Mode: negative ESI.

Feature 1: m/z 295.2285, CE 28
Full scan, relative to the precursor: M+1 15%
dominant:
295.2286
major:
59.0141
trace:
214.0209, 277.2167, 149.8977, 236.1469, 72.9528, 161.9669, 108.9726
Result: Composition C18H31O3-; not identified further. (p = 0.98). Observed at 317 s.
Annotated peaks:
  295.2286: C18H31O3- (precursor)
  277.2167: C18H29O2- loss of H2O
  59.0141: C2H3O2-

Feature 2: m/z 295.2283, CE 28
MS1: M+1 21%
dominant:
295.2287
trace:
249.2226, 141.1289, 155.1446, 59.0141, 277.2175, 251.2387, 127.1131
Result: [M-H]- of FA 18:2;O, C18H32O3; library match, given at the level the spectrum supports. Belongs to fatty acid. Observed at 325 s.
Annotated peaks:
  295.2287: C18H31O3- (precursor)
  277.2175: C18H29O2- loss of H2O
  249.2226: C17H29O- loss of CH2O2
  155.1446: C10H19O- loss of C8H12O2
  141.1289: C9H17O- loss of C9H14O2
  127.1131: C8H15O- loss of C10H16O2

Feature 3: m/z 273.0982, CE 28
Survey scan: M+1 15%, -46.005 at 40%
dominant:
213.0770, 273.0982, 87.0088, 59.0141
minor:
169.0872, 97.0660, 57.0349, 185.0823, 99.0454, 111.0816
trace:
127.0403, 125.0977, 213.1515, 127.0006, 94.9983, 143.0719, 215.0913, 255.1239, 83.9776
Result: Composition C12H17O7-; not identified further. (p = 0.99). Observed at 324 s.
Annotated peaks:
  273.0982: C12H17O7- (precursor)
  213.0770: C10H13O5- loss of C2H4O2
  185.0823: C9H13O4- loss of C3H4O3
  169.0872: C9H13O3- loss of C3H4O4
  143.0719: C7H11O3- loss of C5H6O4
  127.0403: C6H7O3- loss of C6H10O4
  125.0977: C8H13O- loss of C4H4O6
  111.0816: C7H11O- loss of C5H6O6
  99.0454: C5H7O2- loss of C7H10O5
  97.0660: C6H9O- loss of C6H8O6
  94.9983: CH3O5- loss of C11H14O2
  87.0088: C3H3O3- loss of C9H14O4
  59.0141: C2H3O2-
  57.0349: C3H5O-

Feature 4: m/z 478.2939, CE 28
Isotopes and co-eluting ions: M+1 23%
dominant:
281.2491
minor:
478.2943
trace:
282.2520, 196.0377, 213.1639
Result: Level 3: LPE 18:1 | C23H46NO7P | [M-H]-. Observed at 328 s.
Annotated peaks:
  478.2943: C23H45NO7P- (precursor)
  281.2491: C18H33O2- loss of C5H12NO5P

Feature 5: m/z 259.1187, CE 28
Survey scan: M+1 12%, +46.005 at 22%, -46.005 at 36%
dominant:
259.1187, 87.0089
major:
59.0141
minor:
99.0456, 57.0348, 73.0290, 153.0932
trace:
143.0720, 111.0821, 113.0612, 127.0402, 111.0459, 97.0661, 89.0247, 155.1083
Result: Composition C12H19O6-; not identified further. (p = 1.00). Observed at 320 s.
Annotated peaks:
  259.1187: C12H19O6- (precursor)
  155.1083: C9H15O2- loss of C3H4O4
  153.0932: C9H13O2- loss of C3H6O4
  143.0720: C7H11O3- loss of C5H8O3
  127.0402: C6H7O3- loss of C6H12O3
  113.0612: C6H9O2- loss of C6H10O4
  111.0821: C7H11O- loss of C5H8O5
  111.0459: C6H7O2- loss of C6H12O4
  99.0456: C5H7O2- loss of C7H12O4
  97.0661: C6H9O- loss of C6H10O5
  89.0247: C3H5O3- loss of C9H14O3
  87.0089: C3H3O3- loss of C9H16O3
  73.0290: C3H5O2- loss of C9H14O4
  59.0141: C2H3O2-
  57.0348: C3H5O-

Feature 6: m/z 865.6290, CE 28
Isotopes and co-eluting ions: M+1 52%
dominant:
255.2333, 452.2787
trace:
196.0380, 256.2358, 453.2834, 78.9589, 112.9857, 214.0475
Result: Unassigned. Observed at 325 s.

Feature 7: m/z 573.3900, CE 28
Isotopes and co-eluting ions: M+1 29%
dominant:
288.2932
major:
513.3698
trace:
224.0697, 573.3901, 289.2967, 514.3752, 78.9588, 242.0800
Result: No confident match or formula. Observed at 322 s.

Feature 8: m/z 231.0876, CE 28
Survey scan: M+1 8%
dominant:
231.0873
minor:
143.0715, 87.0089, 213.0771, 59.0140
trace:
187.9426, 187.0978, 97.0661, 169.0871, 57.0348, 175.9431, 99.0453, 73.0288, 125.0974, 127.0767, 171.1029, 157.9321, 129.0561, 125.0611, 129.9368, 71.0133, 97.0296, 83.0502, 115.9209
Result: Composition C10H15O6-; not identified further. (p = 1.00). Observed at 321 s.
Annotated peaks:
  231.0873: C10H15O6- (precursor)
  213.0771: C10H13O5- loss of H2O
  187.0978: C9H15O4- loss of CO2
  169.0871: C9H13O3- loss of CH2O3
  143.0715: C7H11O3- loss of C3H4O3
  129.0561: C6H9O3- loss of C4H6O3
  127.0767: C7H11O2- loss of C3H4O4
  125.0974: C8H13O- loss of C2H2O5
  125.0611: C7H9O2- loss of C3H6O4
  99.0453: C5H7O2- loss of C5H8O4
  97.0661: C6H9O- loss of C4H6O5
  97.0296: C5H5O2- loss of C5H10O4
  87.0089: C3H3O3- loss of C7H12O3
  83.0502: C5H7O- loss of C5H8O5
  73.0288: C3H5O2- loss of C7H10O4
  71.0133: C3H3O2- loss of C7H12O4
  59.0140: C2H3O2- loss of C8H12O4
  57.0348: C3H5O- loss of C7H10O5

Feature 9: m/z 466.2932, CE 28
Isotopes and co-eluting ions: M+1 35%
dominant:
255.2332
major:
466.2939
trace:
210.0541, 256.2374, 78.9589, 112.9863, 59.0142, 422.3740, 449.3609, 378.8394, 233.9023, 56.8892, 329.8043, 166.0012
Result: Ion C22H45NO7P-, likely [M-H]- of C22H46NO7P; structure open. Class: Glycerophospholipids. (p = 0.96). Observed at 327 s.
Annotated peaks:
  466.2939: C22H45NO7P- (precursor)
  255.2332: C16H31O2-
  210.0541: C6H13NO5P-
  78.9589: O3P-
Candidates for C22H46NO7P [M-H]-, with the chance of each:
  CCCCCCCCCCCCCCCC(=O)OCC(O)COP(=O)(O)OCCNC (in silico): 0.20
  1-(2-methoxy-5Z-hexadecenyl)-glycero-3-phosphoethanolamine, CCCCCCCCCCC=CCCC(COCC(O)COP(=O)(O)OCCN)OC: 0.05
  CCCCCCCCCCCCCCCC(=O)OCC(COP(=O)(O)OCCN)OC: 0.04
  other: 0.71

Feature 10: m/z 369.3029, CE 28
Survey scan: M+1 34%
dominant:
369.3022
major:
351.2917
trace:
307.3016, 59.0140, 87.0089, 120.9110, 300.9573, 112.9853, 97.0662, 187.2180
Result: Composition C22H41O4-; not identified further. Class: Fatty Acyls. (p = 1.00). Observed at 325 s.
Annotated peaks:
  369.3022: C22H41O4- (precursor)
  351.2917: C22H39O3- loss of H2O
  307.3016: C21H39O- loss of CH2O3
  97.0662: C6H9O-
  87.0089: C3H3O3-
  59.0140: C2H3O2-

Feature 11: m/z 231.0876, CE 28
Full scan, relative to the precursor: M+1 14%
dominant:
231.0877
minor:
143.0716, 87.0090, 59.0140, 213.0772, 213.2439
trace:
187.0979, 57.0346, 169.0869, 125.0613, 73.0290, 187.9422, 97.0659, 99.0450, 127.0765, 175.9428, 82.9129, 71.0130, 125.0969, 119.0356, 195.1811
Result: Composition C10H15O6-; not identified further. (p = 1.00). Observed at 310 s.
Annotated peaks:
  231.0877: C10H15O6- (precursor)
  213.0772: C10H13O5- loss of H2O
  187.0979: C9H15O4- loss of CO2
  169.0869: C9H13O3- loss of CH2O3
  143.0716: C7H11O3- loss of C3H4O3
  127.0765: C7H11O2- loss of C3H4O4
  125.0969: C8H13O- loss of C2H2O5
  125.0613: C7H9O2- loss of C3H6O4
  119.0356: C4H7O4- loss of C6H8O2
  99.0450: C5H7O2- loss of C5H8O4
  97.0659: C6H9O- loss of C4H6O5
  87.0090: C3H3O3- loss of C7H12O3
  73.0290: C3H5O2- loss of C7H10O4
  71.0130: C3H3O2- loss of C7H12O4
  59.0140: C2H3O2- loss of C8H12O4
  57.0346: C3H5O- loss of C7H10O5

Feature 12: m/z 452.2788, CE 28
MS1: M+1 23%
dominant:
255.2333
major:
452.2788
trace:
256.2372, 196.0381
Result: [M-H]- of LPE 16:0, C21H44NO7P (rule-based lipid annotation). Observed at 312 s.
Annotated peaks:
  452.2788: C21H43NO7P- (precursor)
  255.2333: C16H31O2- loss of C5H12NO5P

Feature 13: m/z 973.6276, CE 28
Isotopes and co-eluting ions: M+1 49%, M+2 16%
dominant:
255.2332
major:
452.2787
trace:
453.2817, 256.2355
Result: Not annotated. Observed at 310 s.

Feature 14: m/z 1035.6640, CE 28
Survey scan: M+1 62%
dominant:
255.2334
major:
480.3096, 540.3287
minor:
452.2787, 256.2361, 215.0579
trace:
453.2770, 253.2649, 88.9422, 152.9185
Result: No confident match or formula. Observed at 322 s.

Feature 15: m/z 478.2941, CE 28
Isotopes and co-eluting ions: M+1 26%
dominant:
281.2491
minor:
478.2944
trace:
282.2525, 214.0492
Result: [M-H]- of LPE 18:1, C23H46NO7P (rule-based lipid annotation). Observed at 320 s.
Annotated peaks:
  478.2944: C23H45NO7P- (precursor)
  281.2491: C18H33O2- loss of C5H12NO5P

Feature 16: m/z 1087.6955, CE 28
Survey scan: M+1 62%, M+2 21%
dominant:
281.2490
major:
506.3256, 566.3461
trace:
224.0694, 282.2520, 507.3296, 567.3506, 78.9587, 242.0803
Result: Not annotated. Observed at 326 s.

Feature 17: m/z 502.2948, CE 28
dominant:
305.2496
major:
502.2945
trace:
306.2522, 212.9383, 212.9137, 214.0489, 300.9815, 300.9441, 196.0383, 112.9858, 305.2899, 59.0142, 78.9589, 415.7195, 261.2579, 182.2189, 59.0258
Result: LPE 20:3, C25H46NO7P, [M-H]-; lysophosphatidylethanolamine by its class-specific fragments. Observed at 314 s.
Annotated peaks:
  502.2945: C25H45NO7P- (precursor)
  305.2496: C20H33O2- loss of C5H12NO5P
  214.0489: C5H13NO6P-

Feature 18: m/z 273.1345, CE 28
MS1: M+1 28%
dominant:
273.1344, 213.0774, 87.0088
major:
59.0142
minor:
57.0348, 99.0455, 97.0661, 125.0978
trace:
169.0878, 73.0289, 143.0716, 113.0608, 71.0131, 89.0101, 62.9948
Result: Composition C13H21O6-; not identified further. (p = 1.00). Observed at 317 s.
Annotated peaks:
  273.1344: C13H21O6- (precursor)
  213.0774: C10H13O5- loss of C3H8O
  169.0878: C9H13O3- loss of C4H8O3
  143.0716: C7H11O3- loss of C6H10O3
  125.0978: C8H13O- loss of C5H8O5
  113.0608: C6H9O2- loss of C7H12O4
  99.0455: C5H7O2- loss of C8H14O4
  97.0661: C6H9O- loss of C7H12O5
  87.0088: C3H3O3- loss of C10H18O3
  73.0289: C3H5O2-
  71.0131: C3H3O2-
  59.0142: C2H3O2-
  57.0348: C3H5O-

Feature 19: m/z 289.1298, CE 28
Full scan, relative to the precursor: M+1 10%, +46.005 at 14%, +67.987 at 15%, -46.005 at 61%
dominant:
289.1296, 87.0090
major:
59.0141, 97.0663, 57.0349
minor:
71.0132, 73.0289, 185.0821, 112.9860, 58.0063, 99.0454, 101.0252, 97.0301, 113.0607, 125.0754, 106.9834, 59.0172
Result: Best ion formula, uncertain: C13H21O7-. (p = 0.73). Observed at 310 s.
Annotated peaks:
  289.1296: C13H21O7- (precursor)
  185.0821: C9H13O4- loss of C4H8O3
  113.0607: C6H9O2- loss of C7H12O5
  101.0252: C4H5O3- loss of C9H16O4
  99.0454: C5H7O2- loss of C8H14O5
  97.0663: C6H9O- loss of C7H12O6
  97.0301: C5H5O2- loss of C8H16O5
  87.0090: C3H3O3-
  73.0289: C3H5O2-
  71.0132: C3H3O2-
  59.0141: C2H3O2-
  57.0349: C3H5O-

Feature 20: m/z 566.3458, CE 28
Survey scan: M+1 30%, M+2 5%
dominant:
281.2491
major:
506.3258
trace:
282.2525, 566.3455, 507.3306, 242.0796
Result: [M+HCOO]- of LPC 18:1, C26H52NO7P (rule-based lipid annotation). Observed at 315 s.
Annotated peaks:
  566.3455: C27H53NO9P- (precursor)
  506.3258: C25H49NO7P- loss of C2H4O2
  281.2491: C18H33O2-

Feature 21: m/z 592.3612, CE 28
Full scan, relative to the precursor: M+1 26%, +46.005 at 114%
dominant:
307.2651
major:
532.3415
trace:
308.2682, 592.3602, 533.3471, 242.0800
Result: Lipid: LPC 20:2 (C28H54NO7P, [M+HCOO]-). Observed at 324 s.
Annotated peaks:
  592.3602: C29H55NO9P- (precursor)
  532.3415: C27H51NO7P- loss of C2H4O2
  307.2651: C20H35O2-

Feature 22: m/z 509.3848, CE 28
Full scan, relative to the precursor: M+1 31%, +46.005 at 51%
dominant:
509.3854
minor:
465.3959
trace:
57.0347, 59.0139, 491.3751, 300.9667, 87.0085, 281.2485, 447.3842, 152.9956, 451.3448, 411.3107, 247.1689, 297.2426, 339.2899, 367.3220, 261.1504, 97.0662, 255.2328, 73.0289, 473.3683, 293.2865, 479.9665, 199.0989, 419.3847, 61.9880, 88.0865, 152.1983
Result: Best ion formula, uncertain: C30H53O6-. (p = 0.51). Observed at 320 s.
Annotated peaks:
  509.3854: C30H53O6- (precursor)
  491.3751: C30H51O5- loss of H2O
  465.3959: C29H53O4- loss of CO2
  451.3448: C27H47O5- loss of C3H6O
  447.3842: C29H51O3- loss of CH2O3
  411.3107: C24H43O5- loss of C6H10O
  367.3220: C23H43O3- loss of C7H10O3
  339.2899: C21H39O3- loss of C9H14O3
  293.2865: C20H37O-
  281.2485: C18H33O2-
  261.1504: C16H21O3-
  255.2328: C16H31O2-
  97.0662: C6H9O-
  87.0085: C3H3O3-
  73.0289: C3H5O2-
  59.0139: C2H3O2-
  57.0347: C3H5O-

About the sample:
Organism or sample type: Mus musculus
MS platform: Thermo Q Exactive HF hybrid Orbitrap
Preparation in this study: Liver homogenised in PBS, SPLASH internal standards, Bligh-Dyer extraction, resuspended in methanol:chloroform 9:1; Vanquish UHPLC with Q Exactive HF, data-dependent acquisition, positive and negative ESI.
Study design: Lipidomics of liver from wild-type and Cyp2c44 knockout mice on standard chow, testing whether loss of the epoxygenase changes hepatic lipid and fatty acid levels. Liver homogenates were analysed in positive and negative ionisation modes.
Medium: standard chow diet
Material: liver
Dataset: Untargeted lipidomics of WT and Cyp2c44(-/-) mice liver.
